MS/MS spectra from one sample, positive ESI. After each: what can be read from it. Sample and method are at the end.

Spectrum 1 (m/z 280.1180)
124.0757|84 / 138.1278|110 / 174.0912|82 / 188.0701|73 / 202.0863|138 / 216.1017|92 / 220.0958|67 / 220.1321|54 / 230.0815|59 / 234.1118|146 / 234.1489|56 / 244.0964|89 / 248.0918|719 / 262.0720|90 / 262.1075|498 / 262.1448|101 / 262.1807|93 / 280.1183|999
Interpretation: Fragments: 262.1075 C14H16NO4+, 248.0918 C13H14NO4+, 234.1118 C13H16NO3+, 202.0863 C12H12NO2+. Composition C14H18NO5+; not identified further. Estimated probability 1.00. Elutes at 185 s.

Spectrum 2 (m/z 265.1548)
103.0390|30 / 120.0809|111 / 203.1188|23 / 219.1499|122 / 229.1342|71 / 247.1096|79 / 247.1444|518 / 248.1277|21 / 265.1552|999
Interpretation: Fragments: 247.1444 C14H19N2O2+, 219.1499 C13H19N2O+, 120.0809 C8H10N+. Composition C14H21N2O3+; not identified further. Estimated probability 1.00. Elutes at 186 s.

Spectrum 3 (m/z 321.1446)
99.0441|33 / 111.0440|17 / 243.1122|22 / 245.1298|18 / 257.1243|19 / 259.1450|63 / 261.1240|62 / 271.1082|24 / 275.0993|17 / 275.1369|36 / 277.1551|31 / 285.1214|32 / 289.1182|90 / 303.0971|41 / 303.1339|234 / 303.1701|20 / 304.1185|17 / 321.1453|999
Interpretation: Peaks explained: 303.1339 C16H19N2O4+, 289.1182 C15H17N2O4+. Composition C16H21N2O5+; not identified further. Estimated probability 1.00. Elutes at 188 s.

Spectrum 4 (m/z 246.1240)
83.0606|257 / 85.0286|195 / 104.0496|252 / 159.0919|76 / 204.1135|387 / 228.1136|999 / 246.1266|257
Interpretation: Level 2: 4-Acetamidoantipyrine | C13H15N3O2 | [M+H]+ | n1(-c2ccccc2)c(=O)c(NC(C)=O)c(C)n1C. Compound class: Organoheterocyclic compounds > Azoles. Elutes at 200 s.

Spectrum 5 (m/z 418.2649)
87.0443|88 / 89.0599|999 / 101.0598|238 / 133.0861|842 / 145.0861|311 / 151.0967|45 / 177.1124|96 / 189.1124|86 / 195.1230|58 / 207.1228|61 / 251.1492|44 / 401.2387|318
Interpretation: Fragment formulas: 401.2387 C17H37O10+, 133.0861 C6H13O3+, 89.0599 C4H9O2+. Ion C17H40NO10+, likely [M+NH4]+ of C17H36O10; structure open. Likely class: Glycerolipids. Estimated probability 1.00. Elutes at 201 s.
Ranked candidates for C17H36O10 [M+NH4]+: 0.08 OCCOCCOCCOCCOCCOCC(O)COCCOCCO (in silico) | 0.07 OCCOCCOCCOCCOCC(O)COCCOCCOCCO (in silico) | 0.85 other

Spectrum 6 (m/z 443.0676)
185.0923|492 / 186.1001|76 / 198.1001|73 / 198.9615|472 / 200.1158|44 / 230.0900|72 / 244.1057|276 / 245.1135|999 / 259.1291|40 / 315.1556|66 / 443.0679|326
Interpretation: Unassigned. Elutes at 207 s.

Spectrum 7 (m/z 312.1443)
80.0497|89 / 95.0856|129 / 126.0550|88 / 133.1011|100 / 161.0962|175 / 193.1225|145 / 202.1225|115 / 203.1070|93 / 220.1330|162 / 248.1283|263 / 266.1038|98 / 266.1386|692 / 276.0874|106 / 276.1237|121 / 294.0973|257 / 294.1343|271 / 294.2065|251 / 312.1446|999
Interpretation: Losses: H2O (water) to 294.1343, CH2O2 (formic acid (or H2O + CO)) to 266.1386. [M+H]+ of C15H21NO6. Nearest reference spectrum 3-Pyrrolidineacetic acid, 2-carboxy-4-[(1Z,3E,5R)-5-carboxy-1-methyl-1,3-hexadien-1-yl]-, (2S,3S,4S)-, CC(=CC=CC(C)C(=O)O)C1CNC(C(=O)O)C1CC(=O)O; the fit is partial, so an isomer is as likely. Belongs to Organic acids and derivatives / Carboxylic acids and derivatives. Elutes at 207 s.

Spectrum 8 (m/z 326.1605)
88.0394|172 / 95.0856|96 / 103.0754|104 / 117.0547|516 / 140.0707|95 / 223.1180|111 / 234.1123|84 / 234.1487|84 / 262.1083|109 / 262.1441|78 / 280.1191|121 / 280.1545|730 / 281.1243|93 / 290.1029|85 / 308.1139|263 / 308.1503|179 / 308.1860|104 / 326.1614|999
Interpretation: Peaks explained: 308.1503 C16H22NO5+, 280.1545 C15H22NO4+, 117.0547 C5H9O3+. Ion C16H24NO6+, likely [M+H]+ of C16H23NO6; structure open. Estimated probability 0.90. Elutes at 210 s.

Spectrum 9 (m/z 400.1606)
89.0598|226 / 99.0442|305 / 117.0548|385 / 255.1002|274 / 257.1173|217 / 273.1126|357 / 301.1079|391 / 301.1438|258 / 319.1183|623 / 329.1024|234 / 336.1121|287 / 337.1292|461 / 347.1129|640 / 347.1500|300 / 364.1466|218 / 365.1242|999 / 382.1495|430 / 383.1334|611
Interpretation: Main product ions: 365.1242 C18H21O8+, 347.1129 C18H19O7+, 319.1183 C17H19O6+. Composition C18H26NO9+; not identified further. Estimated probability 1.00. Elutes at 213 s.

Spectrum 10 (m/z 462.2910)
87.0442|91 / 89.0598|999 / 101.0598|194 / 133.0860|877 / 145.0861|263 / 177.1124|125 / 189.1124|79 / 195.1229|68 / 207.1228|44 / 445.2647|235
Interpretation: Assigned ions: 445.2647 C19H41O11+, 133.0860 C6H13O3+, 89.0598 C4H9O2+. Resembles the [M+NH4]+ spectrum of undecaethylene glycol (OCCOCCOCCOCCOCCOCCOCCOCCOCCOCCOCCO, m/z 520.3328); the precursor differs by -C3H6O. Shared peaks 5, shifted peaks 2. That gives C19H40O11 ([M+NH4]+). Treat the relationship as a lead only. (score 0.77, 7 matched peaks). Elutes at 215 s.

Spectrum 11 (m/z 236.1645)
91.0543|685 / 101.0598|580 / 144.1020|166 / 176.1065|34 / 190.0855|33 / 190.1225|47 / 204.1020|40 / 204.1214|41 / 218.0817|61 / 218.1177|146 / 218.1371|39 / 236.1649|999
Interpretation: Fragments: 190.1225 C12H16NO+, 144.1020 C7H14NO2+, 101.0598 C5H9O2+, 91.0543 C7H7+. Composition C14H22NO2+; not identified further. Estimated probability 0.99. Elutes at 217 s.
Ranked candidates: 0.24 benzyl-(4-methoxy-4-oxobutyl)-dimethylazanium, COC(=O)CCC[N+](C)(C)Cc1ccccc1 as [M]+ | 0.05 5-(1-phenylpropan-2-ylamino)pentanoic acid, CC(Cc1ccccc1)NCCCCC(=O)O as [M+H]+ | 0.71 other

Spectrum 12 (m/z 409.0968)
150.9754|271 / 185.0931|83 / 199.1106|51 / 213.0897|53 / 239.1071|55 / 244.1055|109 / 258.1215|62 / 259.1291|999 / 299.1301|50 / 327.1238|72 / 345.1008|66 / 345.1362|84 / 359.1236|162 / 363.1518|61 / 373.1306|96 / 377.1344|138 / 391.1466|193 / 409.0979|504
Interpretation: Unassigned. Elutes at 217 s.

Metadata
Source given for the study: environmental samples
MS platform: Q Exactive
Preparation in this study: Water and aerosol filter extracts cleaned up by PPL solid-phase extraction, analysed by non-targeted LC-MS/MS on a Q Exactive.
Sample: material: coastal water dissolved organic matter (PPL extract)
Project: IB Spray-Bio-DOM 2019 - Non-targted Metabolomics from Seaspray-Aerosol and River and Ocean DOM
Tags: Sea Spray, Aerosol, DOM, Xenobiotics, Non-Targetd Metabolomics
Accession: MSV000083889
